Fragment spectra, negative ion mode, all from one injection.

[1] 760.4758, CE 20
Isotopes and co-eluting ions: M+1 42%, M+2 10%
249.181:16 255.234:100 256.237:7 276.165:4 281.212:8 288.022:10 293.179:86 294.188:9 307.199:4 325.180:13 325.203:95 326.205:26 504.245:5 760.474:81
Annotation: Ion C39H71NO11P-, likely [M-H]- of C39H72NO11P; structure open. Class: Glycerophospholipids. Confidence 0.94. Retention time: 2.8 min.
Peak formulas, by exact mass: 255.234 = C16H31O2-; 281.212 = C17H29O3-; 294.188 = C20H24NO-; 325.203 = C18H29O5-; 760.474 = C39H71NO11P- precursor

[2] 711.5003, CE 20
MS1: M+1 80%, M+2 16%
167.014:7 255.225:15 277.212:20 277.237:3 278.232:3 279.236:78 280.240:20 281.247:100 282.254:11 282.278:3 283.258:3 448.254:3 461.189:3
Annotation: Ion C40H72O8P-, likely [M-H]- of C40H73O8P; structure open. Class: Glycerophospholipids. Confidence 0.95. Retention time: 4.1 min.
Ranked candidates for C40H73O8P [M-H]-: 0.10 CCCCCC=CCC=CCCCCCCCC(=O)OCC(COP(=O)(O)OC)OC(=O)CCCCCCCC=CCCCCCCCC (in silico); 0.04 CCCCCC=CCC=CCCCCCCCCCC(=O)OC(COC(=O)CCCCCCCC=CCCCCCC)COP(=O)(O)OC; 0.03 CCCCCC=CCC=CCCCCCCCC(=O)OC(COC(=O)CCCCCCCC=CCCCCCCC)COP(=O)(O)OCC; 0.83 none of these
Peak formulas, by exact mass: 279.236 = C18H31O2-; 281.247 = C18H33O2-

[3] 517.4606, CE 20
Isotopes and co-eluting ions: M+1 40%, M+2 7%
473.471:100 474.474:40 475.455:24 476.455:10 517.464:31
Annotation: Ion C34H61O3-, likely [M-H]- of C34H62O3; structure open. Confidence 0.99. Retention time: 6.0 min.
Ranked candidates for C34H62O3 [M-H]-: 0.13 CCCCCCCCCCCCCCCCCCCCCCCCCCCCCc1cc(O)cc(=O)o1 (in silico); 0.03 CCCCCCCCCCCCCCCCCCCCCCCCCCC(C)Cc1cc(O)cc(=O)o1 (in silico); 0.84 none of these
Peak formulas, by exact mass: 473.471 = C33H61O- loss of CO2; 475.455 = C32H59O2- loss of C2H2O; 517.464 = C34H61O3- precursor

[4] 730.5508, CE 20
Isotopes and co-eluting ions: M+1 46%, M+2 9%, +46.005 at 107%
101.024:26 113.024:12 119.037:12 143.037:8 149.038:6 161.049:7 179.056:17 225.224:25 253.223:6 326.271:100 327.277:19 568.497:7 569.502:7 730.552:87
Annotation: Ion C40H76NO10-, likely [M-H]- of C40H77NO10; structure open. Confidence 0.95. Retention time: 3.7 min.
Peak formulas, by exact mass: 101.024 = C4H5O3-; 113.024 = C5H5O3-; 179.056 = C6H11O6-; 225.224 = C15H29O-; 326.271 = C19H36NO3-; 568.497 = C34H66NO5-; 730.552 = C40H76NO10- precursor

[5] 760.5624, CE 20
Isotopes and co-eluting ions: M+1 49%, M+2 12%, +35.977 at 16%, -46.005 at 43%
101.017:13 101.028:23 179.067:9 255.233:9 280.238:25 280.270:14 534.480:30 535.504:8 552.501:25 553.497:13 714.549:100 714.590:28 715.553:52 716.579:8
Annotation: Ion formula C41H78NO11-; adduct and structure open. Confidence 0.98. Retention time: 3.9 min.
Peak formulas, by exact mass: 255.233 = C16H31O2-; 552.501 = C34H66NO4-; 553.497 = C38H65O2-; 714.549 = C40H76NO9- loss of CH2O2

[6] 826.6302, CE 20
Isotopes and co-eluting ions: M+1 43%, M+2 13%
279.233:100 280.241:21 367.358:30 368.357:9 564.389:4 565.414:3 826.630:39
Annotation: Ion formula C47H89NO8P-; adduct and structure open. Confidence 1.00. Retention time: 6.0 min.
Peak formulas, by exact mass: 279.233 = C18H31O2-; 367.358 = C24H47O2-; 826.630 = C47H89NO8P- precursor

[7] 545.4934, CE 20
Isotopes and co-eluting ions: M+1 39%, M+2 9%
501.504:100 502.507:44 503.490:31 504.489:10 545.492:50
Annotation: Ion C36H65O3-, likely [M-H]- of C36H66O3; structure open. Class: Pyrans. Confidence 0.98. Retention time: 6.6 min.
Ranked candidates for C36H66O3 [M-H]-: 0.12 CCCCCCCCCCCCCCCCCCCCCCCCCCCCCCCc1cc(O)cc(=O)o1 (in silico); 0.88 none of these
Peak formulas, by exact mass: 501.504 = C35H65O- loss of CO2; 545.492 = C36H65O3- precursor

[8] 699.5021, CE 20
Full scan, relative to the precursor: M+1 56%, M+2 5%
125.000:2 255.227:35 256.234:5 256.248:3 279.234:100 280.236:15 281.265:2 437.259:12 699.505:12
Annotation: Best ion formula, uncertain: C39H72O8P-. Another ion of the same compound would help confirm this. Confidence 0.79. Retention time: 4.1 min.
Peak formulas, by exact mass: 279.234 = C18H31O2-; 699.505 = C39H72O8P- precursor

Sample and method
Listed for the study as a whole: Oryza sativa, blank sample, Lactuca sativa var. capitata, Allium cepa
Mass spectrometer: Waters Xevo G2 Q-Tof
This injection: tissue: leaf, stem; organism: Cichorium intybus; growth med: soil (promix and vermiculite); cultivar: Trevino
Study: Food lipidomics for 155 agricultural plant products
